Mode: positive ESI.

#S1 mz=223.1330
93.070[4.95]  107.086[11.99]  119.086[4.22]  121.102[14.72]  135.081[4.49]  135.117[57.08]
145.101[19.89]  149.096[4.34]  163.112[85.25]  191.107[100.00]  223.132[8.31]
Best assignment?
Ion formula C13H19O3+; adduct and structure open. Elutes at 8.4 min.
Annotated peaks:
- m/z 223.132 C13H19O3+ (precursor)
- m/z 191.107 C12H15O2+
- m/z 163.112 C11H15O+
- m/z 149.096 C10H13O+
- m/z 135.117 C10H15+
- m/z 135.081 C9H11O+
- m/z 121.102 C9H13+
- m/z 119.086 C9H11+
- m/z 107.086 C8H11+
- m/z 93.070 C7H9+

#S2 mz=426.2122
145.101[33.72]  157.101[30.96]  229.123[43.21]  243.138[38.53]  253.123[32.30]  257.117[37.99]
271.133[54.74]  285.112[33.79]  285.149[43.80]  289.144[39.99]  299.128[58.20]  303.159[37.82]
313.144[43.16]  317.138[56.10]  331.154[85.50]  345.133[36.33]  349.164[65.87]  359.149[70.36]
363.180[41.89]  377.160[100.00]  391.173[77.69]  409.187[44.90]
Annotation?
Likely formula C21H28O8 ([M+NH4]+, ion C21H32NO8+). Elutes at 8.1 min.
Annotated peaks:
- m/z 409.187 C21H29O8+
- m/z 377.160 C20H25O7+
- m/z 363.180 C20H27O6+
- m/z 359.149 C20H23O6+
- m/z 331.154 C19H23O5+
- m/z 317.138 C18H21O5+
- m/z 313.144 C19H21O4+
- m/z 303.159 C18H23O4+
- m/z 299.128 C18H19O4+
- m/z 289.144 C17H21O4+
- m/z 285.149 C18H21O3+
- m/z 243.138 C16H19O2+
- m/z 229.123 C15H17O2+
- m/z 157.101 C12H13+

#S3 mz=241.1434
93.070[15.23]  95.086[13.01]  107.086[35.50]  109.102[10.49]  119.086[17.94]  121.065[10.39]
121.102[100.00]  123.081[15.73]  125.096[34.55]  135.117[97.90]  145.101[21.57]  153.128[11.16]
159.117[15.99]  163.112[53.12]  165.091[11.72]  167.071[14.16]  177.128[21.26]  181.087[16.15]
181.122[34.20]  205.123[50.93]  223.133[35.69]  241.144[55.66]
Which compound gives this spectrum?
Likely formula C13H20O4 ([M+H]+, ion C13H21O4+). Elutes at 8.3 min.
Annotated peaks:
- m/z 241.144 C13H21O4+ (precursor)
- m/z 223.133 C13H19O3+
- m/z 205.123 C13H17O2+
- m/z 181.122 C11H17O2+
- m/z 181.087 C10H13O3+
- m/z 177.128 C12H17O+
- m/z 167.071 C9H11O3+
- m/z 165.091 C10H13O2+
- m/z 163.112 C11H15O+
- m/z 159.117 C12H15+
- m/z 153.128 C10H17O+
- m/z 135.117 C10H15+
- m/z 125.096 C8H13O+
- m/z 123.081 C8H11O+
- m/z 121.102 C9H13+
- m/z 121.065 C8H9O+
- m/z 119.086 C9H11+
- m/z 109.102 C8H13+
- m/z 107.086 C8H11+
- m/z 95.086 C7H11+
- m/z 93.070 C7H9+

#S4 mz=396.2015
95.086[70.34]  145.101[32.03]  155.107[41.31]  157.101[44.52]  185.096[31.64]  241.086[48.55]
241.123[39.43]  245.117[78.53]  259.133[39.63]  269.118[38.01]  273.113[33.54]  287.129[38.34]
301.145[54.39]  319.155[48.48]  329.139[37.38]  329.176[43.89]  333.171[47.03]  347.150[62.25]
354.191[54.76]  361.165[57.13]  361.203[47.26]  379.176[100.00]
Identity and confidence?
Ion formula C20H30NO7+; adduct and structure open. Elutes at 8.4 min.
Annotated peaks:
- m/z 379.176 C20H27O7+
- m/z 361.165 C20H25O6+
- m/z 354.191 C18H28NO6+
- m/z 347.150 C19H23O6+
- m/z 333.171 C19H25O5+
- m/z 329.139 C19H21O5+
- m/z 319.155 C18H23O5+
- m/z 301.145 C18H21O4+
- m/z 287.129 C17H19O4+
- m/z 269.118 C17H17O3+
- m/z 259.133 C16H19O3+
- m/z 245.117 C15H17O3+
- m/z 185.096 C13H13O+
- m/z 157.101 C12H13+
- m/z 155.107 C9H15O2+
- m/z 95.086 C7H11+

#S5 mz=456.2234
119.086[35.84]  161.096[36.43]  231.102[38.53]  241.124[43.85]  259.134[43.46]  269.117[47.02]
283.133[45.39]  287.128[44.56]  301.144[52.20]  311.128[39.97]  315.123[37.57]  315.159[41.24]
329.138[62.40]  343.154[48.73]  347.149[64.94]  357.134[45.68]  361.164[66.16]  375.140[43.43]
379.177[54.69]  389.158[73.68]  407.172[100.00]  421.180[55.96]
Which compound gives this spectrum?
Likely formula C22H30O9 ([M+NH4]+, ion C22H34NO9+). Elutes at 8.2 min.
Annotated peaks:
- m/z 407.172 C21H27O8+
- m/z 379.177 C20H27O7+
- m/z 357.134 C20H21O6+
- m/z 347.149 C19H23O6+
- m/z 343.154 C20H23O5+
- m/z 315.159 C19H23O4+
- m/z 311.128 C19H19O4+
- m/z 259.134 C16H19O3+
- m/z 241.124 C16H17O2+
- m/z 231.102 C14H15O3+
- m/z 161.096 C11H13O+
- m/z 119.086 C9H11+

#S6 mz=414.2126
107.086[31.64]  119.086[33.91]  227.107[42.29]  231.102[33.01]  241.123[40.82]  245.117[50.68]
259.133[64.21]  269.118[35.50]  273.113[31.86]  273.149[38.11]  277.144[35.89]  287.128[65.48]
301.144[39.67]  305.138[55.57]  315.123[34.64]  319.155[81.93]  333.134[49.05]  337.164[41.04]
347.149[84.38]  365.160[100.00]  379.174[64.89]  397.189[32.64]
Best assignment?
Likely formula C20H28O8 ([M+NH4]+, ion C20H32NO8+). Elutes at 8.1 min.
Annotated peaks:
- m/z 365.160 C19H25O7+
- m/z 347.149 C19H23O6+
- m/z 337.164 C18H25O6+
- m/z 333.134 C18H21O6+
- m/z 319.155 C18H23O5+
- m/z 315.123 C18H19O5+
- m/z 305.138 C17H21O5+
- m/z 301.144 C18H21O4+
- m/z 287.128 C17H19O4+
- m/z 277.144 C16H21O4+
- m/z 273.149 C17H21O3+
- m/z 269.118 C17H17O3+
- m/z 227.107 C15H15O2+
- m/z 119.086 C9H11+
- m/z 107.086 C8H11+

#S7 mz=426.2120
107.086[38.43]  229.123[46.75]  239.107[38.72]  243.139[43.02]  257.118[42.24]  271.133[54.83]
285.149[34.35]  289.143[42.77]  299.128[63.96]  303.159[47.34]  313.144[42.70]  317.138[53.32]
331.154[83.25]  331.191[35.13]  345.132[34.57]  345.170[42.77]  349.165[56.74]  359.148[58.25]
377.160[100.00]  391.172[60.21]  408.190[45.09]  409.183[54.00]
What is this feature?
Likely formula C21H28O8 ([M+NH4]+, ion C21H32NO8+). Elutes at 8.7 min.
Annotated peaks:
- m/z 377.160 C20H25O7+
- m/z 349.165 C19H25O6+
- m/z 345.170 C20H25O5+
- m/z 331.191 C20H27O4+
- m/z 331.154 C19H23O5+
- m/z 317.138 C18H21O5+
- m/z 313.144 C19H21O4+
- m/z 303.159 C18H23O4+
- m/z 299.128 C18H19O4+
- m/z 289.143 C17H21O4+
- m/z 285.149 C18H21O3+
- m/z 243.139 C16H19O2+
- m/z 229.123 C15H17O2+
- m/z 107.086 C8H11+

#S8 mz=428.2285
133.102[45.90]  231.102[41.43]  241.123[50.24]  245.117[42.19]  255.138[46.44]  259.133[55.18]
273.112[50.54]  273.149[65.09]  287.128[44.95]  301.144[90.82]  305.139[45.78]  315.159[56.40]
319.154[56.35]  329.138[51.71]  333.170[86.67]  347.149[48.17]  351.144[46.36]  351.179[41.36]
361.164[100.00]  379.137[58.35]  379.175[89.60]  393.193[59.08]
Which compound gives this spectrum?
Likely formula C21H30O8 ([M+NH4]+, ion C21H34NO8+). Elutes at 8.5 min.
Annotated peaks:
- m/z 393.193 C21H29O7+
- m/z 379.175 C20H27O7+
- m/z 361.164 C20H25O6+
- m/z 351.144 C18H23O7+
- m/z 347.149 C19H23O6+
- m/z 333.170 C19H25O5+
- m/z 329.138 C19H21O5+
- m/z 319.154 C18H23O5+
- m/z 315.159 C19H23O4+
- m/z 301.144 C18H21O4+
- m/z 231.102 C14H15O3+
- m/z 133.102 C10H13+

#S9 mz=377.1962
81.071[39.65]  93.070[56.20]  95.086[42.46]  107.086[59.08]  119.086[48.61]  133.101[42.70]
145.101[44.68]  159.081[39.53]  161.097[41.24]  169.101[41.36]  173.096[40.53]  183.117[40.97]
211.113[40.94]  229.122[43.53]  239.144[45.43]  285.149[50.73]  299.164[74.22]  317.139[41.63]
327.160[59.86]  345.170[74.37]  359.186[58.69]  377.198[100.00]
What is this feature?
Likely formula C21H28O6 ([M+H]+, ion C21H29O6+). Elutes at 8.7 min.
Annotated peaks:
- m/z 377.198 C21H29O6+ (precursor)
- m/z 359.186 C21H27O5+
- m/z 345.170 C20H25O5+
- m/z 327.160 C20H23O4+
- m/z 317.139 C18H21O5+
- m/z 299.164 C19H23O3+
- m/z 285.149 C18H21O3+
- m/z 239.144 C17H19O+
- m/z 229.122 C15H17O2+
- m/z 211.113 C15H15O+
- m/z 183.117 C14H15+
- m/z 173.096 C12H13O+
- m/z 169.101 C13H13+
- m/z 161.097 C11H13O+
- m/z 159.081 C11H11O+
- m/z 133.101 C10H13+
- m/z 119.086 C9H11+
- m/z 107.086 C8H11+
- m/z 95.086 C7H11+
- m/z 93.070 C7H9+
- m/z 81.071 C6H9+

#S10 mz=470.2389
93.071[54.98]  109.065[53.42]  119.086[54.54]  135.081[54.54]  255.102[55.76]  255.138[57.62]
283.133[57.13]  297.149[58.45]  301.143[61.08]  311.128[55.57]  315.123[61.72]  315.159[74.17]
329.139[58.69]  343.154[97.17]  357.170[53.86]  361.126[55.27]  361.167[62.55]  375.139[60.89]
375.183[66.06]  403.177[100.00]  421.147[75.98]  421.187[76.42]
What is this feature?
Likely formula C23H32O9 ([M+NH4]+, ion C23H36NO9+). Elutes at 8.2 min.
Annotated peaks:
- m/z 421.187 C22H29O8+
- m/z 403.177 C22H27O7+
- m/z 357.170 C21H25O5+
- m/z 343.154 C20H23O5+
- m/z 255.138 C17H19O2+
- m/z 255.102 C16H15O3+
- m/z 135.081 C9H11O+
- m/z 119.086 C9H11+
- m/z 109.065 C7H9O+
- m/z 93.071 C7H9+

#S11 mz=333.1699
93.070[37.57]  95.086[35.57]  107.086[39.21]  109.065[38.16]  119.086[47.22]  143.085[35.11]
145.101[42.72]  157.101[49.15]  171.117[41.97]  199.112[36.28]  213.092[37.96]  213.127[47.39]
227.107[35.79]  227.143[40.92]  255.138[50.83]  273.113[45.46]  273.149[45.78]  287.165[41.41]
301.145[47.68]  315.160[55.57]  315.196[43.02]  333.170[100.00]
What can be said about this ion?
Ion formula C19H25O5+; adduct and structure open. Elutes at 8.5 min.
Annotated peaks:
- m/z 333.170 C19H25O5+ (precursor)
- m/z 315.160 C19H23O4+
- m/z 301.145 C18H21O4+
- m/z 287.165 C18H23O3+
- m/z 273.149 C17H21O3+
- m/z 273.113 C16H17O4+
- m/z 227.143 C16H19O+
- m/z 227.107 C15H15O2+
- m/z 213.127 C15H17O+
- m/z 213.092 C14H13O2+
- m/z 199.112 C14H15O+
- m/z 171.117 C13H15+
- m/z 157.101 C12H13+
- m/z 143.085 C11H11+
- m/z 119.086 C9H11+
- m/z 109.065 C7H9O+
- m/z 107.086 C8H11+
- m/z 95.086 C7H11+
- m/z 93.070 C7H9+

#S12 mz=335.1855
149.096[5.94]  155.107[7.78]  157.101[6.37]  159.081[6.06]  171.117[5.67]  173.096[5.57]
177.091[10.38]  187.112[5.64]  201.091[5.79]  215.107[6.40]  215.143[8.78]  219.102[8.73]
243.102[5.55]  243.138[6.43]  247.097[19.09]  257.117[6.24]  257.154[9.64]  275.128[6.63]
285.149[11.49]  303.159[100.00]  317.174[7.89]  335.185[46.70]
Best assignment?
Ion formula C19H27O5+; adduct and structure open. Elutes at 8.3 min.
Annotated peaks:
- m/z 335.185 C19H27O5+ (precursor)
- m/z 303.159 C18H23O4+
- m/z 285.149 C18H21O3+
- m/z 275.128 C16H19O4+
- m/z 257.154 C17H21O2+
- m/z 257.117 C16H17O3+
- m/z 247.097 C14H15O4+
- m/z 243.138 C16H19O2+
- m/z 219.102 C13H15O3+
- m/z 215.143 C15H19O+
- m/z 215.107 C14H15O2+
- m/z 201.091 C13H13O2+
- m/z 187.112 C13H15O+
- m/z 177.091 C11H13O2+
- m/z 173.096 C12H13O+
- m/z 171.117 C13H15+
- m/z 159.081 C11H11O+
- m/z 157.101 C12H13+
- m/z 155.107 C9H15O2+
- m/z 149.096 C10H13O+

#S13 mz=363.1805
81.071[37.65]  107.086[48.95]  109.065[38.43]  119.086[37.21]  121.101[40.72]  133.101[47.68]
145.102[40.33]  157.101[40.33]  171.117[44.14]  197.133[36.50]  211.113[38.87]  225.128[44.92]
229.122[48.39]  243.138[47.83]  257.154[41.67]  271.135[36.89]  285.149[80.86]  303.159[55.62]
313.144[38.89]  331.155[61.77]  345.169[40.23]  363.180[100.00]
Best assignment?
Ion formula C20H27O6+; adduct and structure open. Elutes at 8.7 min.
Annotated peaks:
- m/z 363.180 C20H27O6+ (precursor)
- m/z 331.155 C19H23O5+
- m/z 313.144 C19H21O4+
- m/z 303.159 C18H23O4+
- m/z 285.149 C18H21O3+
- m/z 257.154 C17H21O2+
- m/z 243.138 C16H19O2+
- m/z 229.122 C15H17O2+
- m/z 225.128 C16H17O+
- m/z 211.113 C15H15O+
- m/z 197.133 C15H17+
- m/z 171.117 C13H15+
- m/z 157.101 C12H13+
- m/z 133.101 C10H13+
- m/z 121.101 C9H13+
- m/z 119.086 C9H11+
- m/z 109.065 C7H9O+
- m/z 107.086 C8H11+
- m/z 81.071 C6H9+

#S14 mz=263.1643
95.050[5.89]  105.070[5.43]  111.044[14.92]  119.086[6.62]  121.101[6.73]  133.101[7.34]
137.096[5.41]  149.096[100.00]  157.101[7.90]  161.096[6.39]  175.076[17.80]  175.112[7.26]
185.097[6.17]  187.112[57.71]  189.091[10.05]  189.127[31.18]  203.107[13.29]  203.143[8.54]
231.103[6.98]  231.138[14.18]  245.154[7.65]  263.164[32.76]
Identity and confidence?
Likely formula C16H22O3 ([M+H]+, ion C16H23O3+). Elutes at 8.7 min.
Annotated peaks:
- m/z 263.164 C16H23O3+ (precursor)
- m/z 245.154 C16H21O2+
- m/z 231.138 C15H19O2+
- m/z 203.143 C14H19O+
- m/z 203.107 C13H15O2+
- m/z 189.127 C13H17O+
- m/z 189.091 C12H13O2+
- m/z 187.112 C13H15O+
- m/z 185.097 C13H13O+
- m/z 175.112 C12H15O+
- m/z 175.076 C11H11O2+
- m/z 161.096 C11H13O+
- m/z 157.101 C12H13+
- m/z 149.096 C10H13O+
- m/z 137.096 C9H13O+
- m/z 133.101 C10H13+
- m/z 121.101 C9H13+
- m/z 119.086 C9H11+
- m/z 111.044 C6H7O2+
- m/z 105.070 C8H9+
- m/z 95.050 C6H7O+

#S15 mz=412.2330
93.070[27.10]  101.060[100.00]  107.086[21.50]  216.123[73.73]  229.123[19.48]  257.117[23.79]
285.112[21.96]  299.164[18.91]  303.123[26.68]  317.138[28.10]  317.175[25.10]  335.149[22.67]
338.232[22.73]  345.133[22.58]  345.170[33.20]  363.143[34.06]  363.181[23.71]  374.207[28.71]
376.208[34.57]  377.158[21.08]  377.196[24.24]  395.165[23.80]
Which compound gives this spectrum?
Ion formula C21H34NO7+; adduct and structure open. Elutes at 8.2 min.
Annotated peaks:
- m/z 377.196 C21H29O6+
- m/z 363.181 C20H27O6+
- m/z 345.170 C20H25O5+
- m/z 335.149 C18H23O6+
- m/z 317.175 C19H25O4+
- m/z 299.164 C19H23O3+
- m/z 216.123 C10H18NO4+
- m/z 107.086 C8H11+
- m/z 101.060 C5H9O2+
- m/z 93.070 C7H9+

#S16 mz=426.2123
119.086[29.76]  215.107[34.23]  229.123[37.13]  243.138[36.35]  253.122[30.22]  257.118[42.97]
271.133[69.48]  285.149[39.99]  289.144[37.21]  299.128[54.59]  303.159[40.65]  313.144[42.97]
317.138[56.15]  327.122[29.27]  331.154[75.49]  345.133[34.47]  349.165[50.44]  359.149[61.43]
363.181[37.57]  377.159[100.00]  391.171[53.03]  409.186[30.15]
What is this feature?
Likely formula C21H28O8 ([M+NH4]+, ion C21H32NO8+). Elutes at 8.3 min.
Annotated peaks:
- m/z 409.186 C21H29O8+
- m/z 377.159 C20H25O7+
- m/z 363.181 C20H27O6+
- m/z 349.165 C19H25O6+
- m/z 345.133 C19H21O6+
- m/z 331.154 C19H23O5+
- m/z 317.138 C18H21O5+
- m/z 313.144 C19H21O4+
- m/z 303.159 C18H23O4+
- m/z 299.128 C18H19O4+
- m/z 289.144 C17H21O4+
- m/z 285.149 C18H21O3+
- m/z 243.138 C16H19O2+
- m/z 229.123 C15H17O2+
- m/z 215.107 C14H15O2+
- m/z 119.086 C9H11+

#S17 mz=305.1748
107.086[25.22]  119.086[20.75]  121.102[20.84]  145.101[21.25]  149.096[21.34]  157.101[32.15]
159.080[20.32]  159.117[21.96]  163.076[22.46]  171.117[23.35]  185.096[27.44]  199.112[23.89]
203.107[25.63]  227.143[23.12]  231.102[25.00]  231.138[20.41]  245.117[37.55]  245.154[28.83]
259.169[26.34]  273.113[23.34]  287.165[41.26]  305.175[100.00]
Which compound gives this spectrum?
Ion formula C18H25O4+; adduct and structure open. Elutes at 8.7 min.
Annotated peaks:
- m/z 305.175 C18H25O4+ (precursor)
- m/z 287.165 C18H23O3+
- m/z 259.169 C17H23O2+
- m/z 245.154 C16H21O2+
- m/z 245.117 C15H17O3+
- m/z 231.138 C15H19O2+
- m/z 231.102 C14H15O3+
- m/z 227.143 C16H19O+
- m/z 203.107 C13H15O2+
- m/z 199.112 C14H15O+
- m/z 185.096 C13H13O+
- m/z 171.117 C13H15+
- m/z 163.076 C10H11O2+
- m/z 159.117 C12H15+
- m/z 159.080 C11H11O+
- m/z 157.101 C12H13+
- m/z 149.096 C10H13O+
- m/z 121.102 C9H13+
- m/z 119.086 C9H11+
- m/z 107.086 C8H11+

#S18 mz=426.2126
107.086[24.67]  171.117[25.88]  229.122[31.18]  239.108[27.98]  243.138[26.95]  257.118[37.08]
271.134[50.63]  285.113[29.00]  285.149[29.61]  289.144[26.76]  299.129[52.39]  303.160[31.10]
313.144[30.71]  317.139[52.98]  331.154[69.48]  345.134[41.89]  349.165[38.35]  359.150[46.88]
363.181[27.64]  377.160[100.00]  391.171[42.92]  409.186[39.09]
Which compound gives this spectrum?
Likely formula C21H28O8 ([M+NH4]+, ion C21H32NO8+). Elutes at 8.4 min.
Annotated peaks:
- m/z 409.186 C21H29O8+
- m/z 377.160 C20H25O7+
- m/z 363.181 C20H27O6+
- m/z 359.150 C20H23O6+
- m/z 349.165 C19H25O6+
- m/z 345.134 C19H21O6+
- m/z 331.154 C19H23O5+
- m/z 317.139 C18H21O5+
- m/z 313.144 C19H21O4+
- m/z 303.160 C18H23O4+
- m/z 299.129 C18H19O4+
- m/z 289.144 C17H21O4+
- m/z 285.149 C18H21O3+
- m/z 243.138 C16H19O2+
- m/z 229.122 C15H17O2+
- m/z 171.117 C13H15+
- m/z 107.086 C8H11+

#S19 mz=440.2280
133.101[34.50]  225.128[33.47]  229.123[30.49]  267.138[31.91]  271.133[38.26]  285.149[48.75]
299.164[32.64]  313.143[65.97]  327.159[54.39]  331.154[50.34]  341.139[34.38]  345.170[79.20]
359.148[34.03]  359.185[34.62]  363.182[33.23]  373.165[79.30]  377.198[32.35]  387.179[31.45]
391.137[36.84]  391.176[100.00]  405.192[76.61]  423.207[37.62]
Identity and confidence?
Likely formula C22H30O8 ([M+NH4]+, ion C22H34NO8+). Elutes at 8.2 min.
Annotated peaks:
- m/z 405.192 C22H29O7+
- m/z 391.176 C21H27O7+
- m/z 377.198 C21H29O6+
- m/z 373.165 C21H25O6+
- m/z 363.182 C20H27O6+
- m/z 359.185 C21H27O5+
- m/z 345.170 C20H25O5+
- m/z 341.139 C20H21O5+
- m/z 331.154 C19H23O5+
- m/z 313.143 C19H21O4+
- m/z 299.164 C19H23O3+
- m/z 229.123 C15H17O2+
- m/z 225.128 C16H17O+
- m/z 133.101 C10H13+

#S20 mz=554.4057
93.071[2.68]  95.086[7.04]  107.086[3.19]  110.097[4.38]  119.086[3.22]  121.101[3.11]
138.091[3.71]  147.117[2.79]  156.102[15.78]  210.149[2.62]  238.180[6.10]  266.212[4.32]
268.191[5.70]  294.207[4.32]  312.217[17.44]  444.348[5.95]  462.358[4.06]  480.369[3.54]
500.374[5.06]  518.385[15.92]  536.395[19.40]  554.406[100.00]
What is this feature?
Likely formula C31H55NO7 ([M+H]+, ion C31H56NO7+). Elutes at 8.6 min.
Annotated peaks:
- m/z 554.406 C31H56NO7+ (precursor)
- m/z 536.395 C31H54NO6+
- m/z 518.385 C31H52NO5+
- m/z 500.374 C31H50NO4+
- m/z 480.369 C28H50NO5+
- m/z 462.358 C28H48NO4+
- m/z 444.348 C28H46NO3+
- m/z 312.217 C17H30NO4+
- m/z 294.207 C17H28NO3+
- m/z 268.191 C15H26NO3+
- m/z 266.212 C16H28NO2+
- m/z 238.180 C14H24NO2+
- m/z 210.149 C12H20NO2+
- m/z 156.102 C8H14NO2+
- m/z 147.117 C11H15+
- m/z 138.091 C8H12NO+
- m/z 121.101 C9H13+
- m/z 119.086 C9H11+
- m/z 110.097 C7H12N+
- m/z 107.086 C8H11+
- m/z 95.086 C7H11+
- m/z 93.071 C7H9+

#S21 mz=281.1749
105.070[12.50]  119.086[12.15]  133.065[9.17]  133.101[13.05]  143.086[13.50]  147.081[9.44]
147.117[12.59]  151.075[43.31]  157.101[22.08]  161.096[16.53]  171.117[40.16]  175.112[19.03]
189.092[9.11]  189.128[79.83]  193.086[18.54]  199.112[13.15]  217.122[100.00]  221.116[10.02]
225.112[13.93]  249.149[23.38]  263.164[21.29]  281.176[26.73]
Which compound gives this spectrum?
Ion formula C16H25O4+; adduct and structure open. Elutes at 8.5 min.
Annotated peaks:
- m/z 281.176 C16H25O4+ (precursor)
- m/z 263.164 C16H23O3+
- m/z 249.149 C15H21O3+
- m/z 225.112 C12H17O4+
- m/z 217.122 C14H17O2+
- m/z 199.112 C14H15O+
- m/z 193.086 C11H13O3+
- m/z 189.128 C13H17O+
- m/z 175.112 C12H15O+
- m/z 171.117 C13H15+
- m/z 161.096 C11H13O+
- m/z 151.075 C9H11O2+
- m/z 147.117 C11H15+
- m/z 147.081 C10H11O+
- m/z 143.086 C11H11+
- m/z 133.101 C10H13+
- m/z 133.065 C9H9O+
- m/z 119.086 C9H11+
- m/z 105.070 C8H9+

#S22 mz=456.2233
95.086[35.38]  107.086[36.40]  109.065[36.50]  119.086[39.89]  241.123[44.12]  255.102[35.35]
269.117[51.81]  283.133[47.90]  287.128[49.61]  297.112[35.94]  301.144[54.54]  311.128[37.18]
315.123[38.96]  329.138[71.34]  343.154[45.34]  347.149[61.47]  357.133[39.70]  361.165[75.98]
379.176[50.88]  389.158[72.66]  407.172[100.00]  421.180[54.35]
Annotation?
Ion formula C22H34NO9+; adduct and structure open. Elutes at 8.2 min.
Annotated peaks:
- m/z 407.172 C21H27O8+
- m/z 379.176 C20H27O7+
- m/z 361.165 C20H25O6+
- m/z 347.149 C19H23O6+
- m/z 343.154 C20H23O5+
- m/z 329.138 C19H21O5+
- m/z 311.128 C19H19O4+
- m/z 241.123 C16H17O2+
- m/z 119.086 C9H11+
- m/z 109.065 C7H9O+
- m/z 107.086 C8H11+
- m/z 95.086 C7H11+

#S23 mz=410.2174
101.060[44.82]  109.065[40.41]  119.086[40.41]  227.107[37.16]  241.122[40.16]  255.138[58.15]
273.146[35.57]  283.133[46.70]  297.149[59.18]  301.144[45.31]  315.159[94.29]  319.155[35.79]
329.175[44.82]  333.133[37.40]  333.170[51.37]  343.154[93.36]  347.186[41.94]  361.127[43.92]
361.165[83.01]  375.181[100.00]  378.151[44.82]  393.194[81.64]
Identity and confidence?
Likely formula C21H28O7 ([M+NH4]+, ion C21H32NO7+). Elutes at 8.4 min.
Annotated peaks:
- m/z 375.181 C21H27O6+
- m/z 361.165 C20H25O6+
- m/z 347.186 C20H27O5+
- m/z 343.154 C20H23O5+
- m/z 333.170 C19H25O5+
- m/z 329.175 C20H25O4+
- m/z 319.155 C18H23O5+
- m/z 315.159 C19H23O4+
- m/z 301.144 C18H21O4+
- m/z 297.149 C19H21O3+
- m/z 283.133 C18H19O3+
- m/z 119.086 C9H11+
- m/z 109.065 C7H9O+
- m/z 101.060 C5H9O2+

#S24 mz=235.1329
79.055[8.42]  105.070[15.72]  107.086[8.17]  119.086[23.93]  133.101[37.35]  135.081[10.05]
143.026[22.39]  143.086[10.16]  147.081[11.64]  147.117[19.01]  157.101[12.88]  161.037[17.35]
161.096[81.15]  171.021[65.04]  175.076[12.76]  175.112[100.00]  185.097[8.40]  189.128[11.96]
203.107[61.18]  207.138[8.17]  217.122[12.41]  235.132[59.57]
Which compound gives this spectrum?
Ion formula C14H19O3+; adduct and structure open. Elutes at 8.6 min.
Annotated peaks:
- m/z 235.132 C14H19O3+ (precursor)
- m/z 217.122 C14H17O2+
- m/z 207.138 C13H19O2+
- m/z 203.107 C13H15O2+
- m/z 189.128 C13H17O+
- m/z 185.097 C13H13O+
- m/z 175.112 C12H15O+
- m/z 175.076 C11H11O2+
- m/z 161.096 C11H13O+
- m/z 157.101 C12H13+
- m/z 147.117 C11H15+
- m/z 147.081 C10H11O+
- m/z 143.086 C11H11+
- m/z 135.081 C9H11O+
- m/z 133.101 C10H13+
- m/z 119.086 C9H11+
- m/z 107.086 C8H11+
- m/z 105.070 C8H9+
- m/z 79.055 C6H7+

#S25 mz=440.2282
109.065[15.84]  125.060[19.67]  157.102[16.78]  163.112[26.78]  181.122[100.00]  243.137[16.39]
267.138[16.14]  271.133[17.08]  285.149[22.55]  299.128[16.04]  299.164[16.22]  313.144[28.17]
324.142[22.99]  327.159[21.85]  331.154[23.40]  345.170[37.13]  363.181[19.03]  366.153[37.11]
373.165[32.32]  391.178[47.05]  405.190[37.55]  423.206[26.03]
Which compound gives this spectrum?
Likely formula C22H30O8 ([M+NH4]+, ion C22H34NO8+). Elutes at 8.5 min.
Annotated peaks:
- m/z 391.178 C21H27O7+
- m/z 373.165 C21H25O6+
- m/z 363.181 C20H27O6+
- m/z 345.170 C20H25O5+
- m/z 331.154 C19H23O5+
- m/z 327.159 C20H23O4+
- m/z 313.144 C19H21O4+
- m/z 299.164 C19H23O3+
- m/z 181.122 C11H17O2+
- m/z 163.112 C11H15O+
- m/z 157.102 C12H13+
- m/z 125.060 C7H9O2+
- m/z 109.065 C7H9O+

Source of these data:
Source given for the study: environmental samples
MS platform: Q Exactive
Study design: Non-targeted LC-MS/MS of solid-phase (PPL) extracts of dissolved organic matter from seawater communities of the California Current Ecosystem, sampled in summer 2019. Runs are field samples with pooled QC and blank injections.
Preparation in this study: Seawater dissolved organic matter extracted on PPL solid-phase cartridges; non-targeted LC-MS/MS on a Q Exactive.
Sample metadata: extract: PPL solid-phase extraction; setting: California Current Ecosystem, summer 2019; material: seawater dissolved organic matter, PPL extract
Data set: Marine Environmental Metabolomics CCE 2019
